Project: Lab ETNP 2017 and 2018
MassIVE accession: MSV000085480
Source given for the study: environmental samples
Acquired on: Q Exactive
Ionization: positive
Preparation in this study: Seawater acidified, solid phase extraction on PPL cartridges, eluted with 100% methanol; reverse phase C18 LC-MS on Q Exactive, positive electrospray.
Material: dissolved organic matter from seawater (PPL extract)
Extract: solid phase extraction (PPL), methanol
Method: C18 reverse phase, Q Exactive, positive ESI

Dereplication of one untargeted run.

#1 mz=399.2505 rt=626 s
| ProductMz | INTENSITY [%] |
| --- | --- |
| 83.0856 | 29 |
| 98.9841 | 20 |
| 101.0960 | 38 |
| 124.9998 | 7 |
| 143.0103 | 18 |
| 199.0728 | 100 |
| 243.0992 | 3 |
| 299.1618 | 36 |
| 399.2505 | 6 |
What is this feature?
Neutral formula C18H39O7P ([M+H]+); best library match Tri(butoxyethyl)phosphate, SMILES O(CCOCCCC)P(=O)(OCCOCCCC)OCCOCCCC. Class: Organic phosphoric acids and derivatives.
Fragment ions: 83.0856 C6H11+; 98.9841 H4O4P+; 101.0960 C6H13O+ (*CCOCCCC); 124.9998 C2H6O4P+; 143.0103 C2H8O5P+; 199.0728 C6H16O5P+; 243.0992 C8H20O6P+ (loss of C10H20O); 299.1618 C12H28O6P+ (*OP(=O)(OCCOCCCC)OCCOCCCC); 399.2505 C18H40O7P+ (precursor)

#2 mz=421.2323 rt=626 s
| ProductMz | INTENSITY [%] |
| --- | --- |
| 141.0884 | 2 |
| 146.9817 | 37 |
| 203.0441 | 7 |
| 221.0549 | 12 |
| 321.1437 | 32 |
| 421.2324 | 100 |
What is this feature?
The ion is C18H39NaO7P+. Class: Organic phosphoric acids and derivatives. Confidence 1.00.
Fragment ions: 141.0884 C6H14NaO2+; 146.9817 C2H5NaO4P+; 203.0441 C6H13NaO4P+; 221.0549 C6H15NaO5P+; 321.1437 C12H27NaO6P+ (loss of C6H12O); 421.2324 C18H39NaO7P+ (precursor)

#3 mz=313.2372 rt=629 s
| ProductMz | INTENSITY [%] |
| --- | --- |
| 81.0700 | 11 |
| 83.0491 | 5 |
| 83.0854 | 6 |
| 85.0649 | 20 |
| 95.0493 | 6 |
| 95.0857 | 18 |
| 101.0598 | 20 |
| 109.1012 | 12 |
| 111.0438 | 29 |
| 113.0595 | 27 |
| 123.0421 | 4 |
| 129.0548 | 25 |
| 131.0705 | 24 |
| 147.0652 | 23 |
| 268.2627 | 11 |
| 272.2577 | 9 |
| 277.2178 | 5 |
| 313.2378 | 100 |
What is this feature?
The ion is C18H33O4+. Confidence 0.99.
Fragment ions: 81.0700 C6H9+; 83.0491 C5H7O+; 83.0854 C6H11+; 85.0649 C5H9O+; 95.0493 C6H7O+; 95.0857 C7H11+; 101.0598 C5H9O2+; 109.1012 C8H13+; 111.0438 C6H7O2+; 113.0595 C6H9O2+; 129.0548 C6H9O3+ (loss of C12H24O); 131.0705 C6H11O3+ (loss of C12H22O); 147.0652 C6H11O4+ (loss of C12H22); 313.2378 C18H33O4+ (precursor)

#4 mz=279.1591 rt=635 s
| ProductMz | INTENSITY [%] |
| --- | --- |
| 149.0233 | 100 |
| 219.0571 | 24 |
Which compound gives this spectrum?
C16H23O4+; most likely C16H22O4 as [M+H]+. No structure assigned. Class: Benzene and substituted derivatives. Confidence 0.94.
Ranked candidates for C16H22O4 [M+H]+: Diisobutyl phthalate, CC(C)COC(=O)c1ccccc1C(=O)OCC(C)C (30%); Dibutyl phthalate, CCCCOC(=O)c1ccccc1C(=O)OCCCC (6%); none of these (64%)
Fragment ions: 149.0233 C8H5O3+ (loss of C8H18O)

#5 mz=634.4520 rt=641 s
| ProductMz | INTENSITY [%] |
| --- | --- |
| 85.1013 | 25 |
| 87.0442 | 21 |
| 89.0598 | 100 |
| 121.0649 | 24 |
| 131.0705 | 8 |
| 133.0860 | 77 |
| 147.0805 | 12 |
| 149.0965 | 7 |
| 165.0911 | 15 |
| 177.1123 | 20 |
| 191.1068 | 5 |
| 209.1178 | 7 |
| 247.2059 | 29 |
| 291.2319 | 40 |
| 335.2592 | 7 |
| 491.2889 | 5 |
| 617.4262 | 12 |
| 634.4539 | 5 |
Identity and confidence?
[M+NH4]+ of Nonoxynol-9 (C33H60O10); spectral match. CCCCCCCCCc1ccc(OCCOCCOCCOCCOCCOCCOCCOCCOCCO)cc1. Belongs to Benzenoids / Phenol ethers.
Fragment ions: 85.1013 C6H13+ (*CCCCCC); 87.0442 C4H7O2+; 89.0598 C4H9O2+ (*CCOCCO); 121.0649 C8H9O+; 131.0705 C6H11O3+; 133.0860 C6H13O3+ (*CCOCCOCCO); 147.0805 C10H11O+; 149.0965 C10H13O+; 165.0911 C10H13O2+; 177.1123 C8H17O4+ (*CCOCCOCCOCCO); 191.1068 C12H15O2+; 209.1178 C12H17O3+; 247.2059 C17H27O+ (*CCOc1ccc(CCCCCCCCC)cc1); 291.2319 C19H31O2+ (*CCOCCOc1ccc(CCCCCCCCC)cc1); 335.2592 C21H35O3+ (*CCOCCOCCOc1ccc(CCCCCCCCC)cc1); 617.4262 C33H61O10+ (loss of NH3); 634.4539 C33H64NO10+ (precursor)
